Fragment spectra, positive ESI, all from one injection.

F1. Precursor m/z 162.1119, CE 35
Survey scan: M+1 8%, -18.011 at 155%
{"mz_values": [162.1121, 84.0447, 116.0704, 58.0657, 130.0493, 103.0389, 60.0812, 102.0914, 59.0734, 103.8911], "intensity_values": [100, 8, 5, 3, 3, 3, 2, 2, 1, 1], "annotation": ["C7H16NO3+ precursor", "C4H6NO+ (loss of C3H10O2)", "C5H10NO2+ (loss of C2H6O)", "C3H8N+", "", "C4H7O3+ (loss of C3H9N)", "C3H10N+", "C5H12NO+ (loss of C2H4O2)", "", ""]}
Which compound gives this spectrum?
Ion formula C7H16NO3+; adduct and structure open. Class: Organonitrogen compounds. tR 5.2 min.

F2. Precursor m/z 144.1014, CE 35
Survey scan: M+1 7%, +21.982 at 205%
{"mz_values": [101.0600, 72.0811, 100.0219, 128.1070, 84.0808], "intensity_values": [100, 49, 44, 36, 19], "annotation": ["C5H9O2+ (loss of C2H5N)", "C4H10N+ (loss of C3H4O2)", "", "", "C5H10N+ (loss of C2H4O2)"]}
Best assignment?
Ion formula C7H14NO2+; adduct and structure open. tR 5.2 min.

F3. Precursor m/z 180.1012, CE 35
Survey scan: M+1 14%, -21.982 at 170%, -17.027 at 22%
{"mz_values": [136.0754, 123.0440, 165.0545, 147.0433, 119.0494, 91.0544, 125.0886], "intensity_values": [100, 41, 28, 22, 20, 7, 4], "annotation": ["C8H10NO+ (loss of C2H4O)", "C7H7O2+ (loss of C3H7N)", "", "", "C8H7O+ (loss of C2H7NO)", "C7H7+ (loss of C3H7NO2)", ""]}
Which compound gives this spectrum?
Ion formula C10H14NO2+; adduct and structure open. tR 5.3 min.

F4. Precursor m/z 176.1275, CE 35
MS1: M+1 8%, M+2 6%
{"mz_values": [176.1278, 117.0546, 60.0814, 85.0288, 89.0601, 89.0237, 130.1223, 158.0816, 71.0496], "intensity_values": [100, 52, 24, 12, 7, 6, 3, 2, 2], "annotation": ["C8H18NO3+ precursor", "C5H9O3+ (loss of C3H9N)", "C3H10N+", "C4H5O2+ (loss of C4H13NO)", "", "", "", "", "C4H7O+"]}
What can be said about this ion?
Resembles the [M]+ spectrum of Carnitine (C[N+](C)(C)CC(O)CC(=O)O, m/z 162.1125); the precursor differs by +CH2. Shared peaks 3, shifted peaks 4. Ion formula C8H18NO3+. The scaffold is a hypothesis. tR 5.3 min.

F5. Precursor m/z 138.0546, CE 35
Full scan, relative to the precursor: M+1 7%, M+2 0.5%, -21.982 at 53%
{"mz_values": [138.0547, 96.0446, 93.0575, 94.0655, 110.0601, 120.0445, 69.0339, 82.0654], "intensity_values": [100, 4, 2, 2, 2, 1, 1, 1], "annotation": ["C7H8NO2+ precursor", "C5H6NO+ (loss of C2H2O)", "C6H7N+•", "C6H8N+ (loss of CO2)", "C6H8NO+ (loss of CO)", "C7H6NO+ (loss of H2O)", "C4H5O+ (loss of C3H3NO)", "C5H8N+ (loss of C2O2)"]}
Best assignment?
Ion formula C7H8NO2+; adduct and structure open. May be an in-source fragment. tR 5.4 min.

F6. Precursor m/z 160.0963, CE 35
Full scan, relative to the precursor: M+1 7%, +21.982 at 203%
{"mz_values": [160.0964, 100.0759, 88.0761, 101.0598, 114.0913, 58.0656, 60.0812], "intensity_values": [100, 4, 3, 1, 1, 1, 1], "annotation": ["C7H14NO3+ precursor", "C5H10NO+ (loss of C2H4O2)", "C4H10NO+ (loss of C3H4O2)", "C5H9O2+ (loss of C2H5NO)", "C6H12NO+ (loss of CH2O2)", "C3H8N+", "C3H10N+"]}
Identity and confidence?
Ion formula C7H14NO3+; adduct and structure open. tR 5.5 min.

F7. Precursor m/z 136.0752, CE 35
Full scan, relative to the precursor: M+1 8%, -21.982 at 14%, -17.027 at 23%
{"mz_values": [91.0545, 136.0754, 119.0491, 118.0651, 107.0492], "intensity_values": [100, 94, 67, 6, 4], "annotation": ["C7H7+ (loss of CH3NO)", "C8H10NO+ precursor", "C8H7O+ (loss of NH3)", "C8H8N+ (loss of H2O)", ""]}
Annotation?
Ion formula C8H10NO+; adduct and structure open. tR 5.5 min.

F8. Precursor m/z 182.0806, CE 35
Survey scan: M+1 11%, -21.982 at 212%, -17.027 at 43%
{"mz_values": [136.0755, 123.0440, 165.0544, 119.0491, 147.0437, 91.0545, 95.0494], "intensity_values": [100, 41, 28, 23, 16, 8, 3], "annotation": ["C8H10NO+ tyrosine immonium", "C7H7O2+ (loss of C2H5NO)", "C9H9O3+ (loss of NH3)", "C8H7O+ (loss of CH5NO2)", "C9H7O2+ (loss of H2O + NH3)", "C7H7+ benzyl/tropylium", ""]}
Identity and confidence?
C9H11NO3, seen as [M+H]+; assigned to Tyrosine, NC(Cc1ccc(O)cc1)C(=O)O. Class: Carboxylic acids and derivatives. tR 5.7 min.
Ranked candidates for C9H11NO3 [M+H]+: Tyrosine, NC(Cc1ccc(O)cc1)C(=O)O (0.92) | none of these (0.08)

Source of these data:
Organism: Mus musculus
Instrument: Thermo Q Exactive Orbitrap
Study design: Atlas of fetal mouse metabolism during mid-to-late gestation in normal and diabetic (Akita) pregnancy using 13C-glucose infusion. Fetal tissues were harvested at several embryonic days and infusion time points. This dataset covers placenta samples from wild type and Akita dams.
Material: placenta
Method: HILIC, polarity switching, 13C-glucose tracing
Genotype: wild type
Sample: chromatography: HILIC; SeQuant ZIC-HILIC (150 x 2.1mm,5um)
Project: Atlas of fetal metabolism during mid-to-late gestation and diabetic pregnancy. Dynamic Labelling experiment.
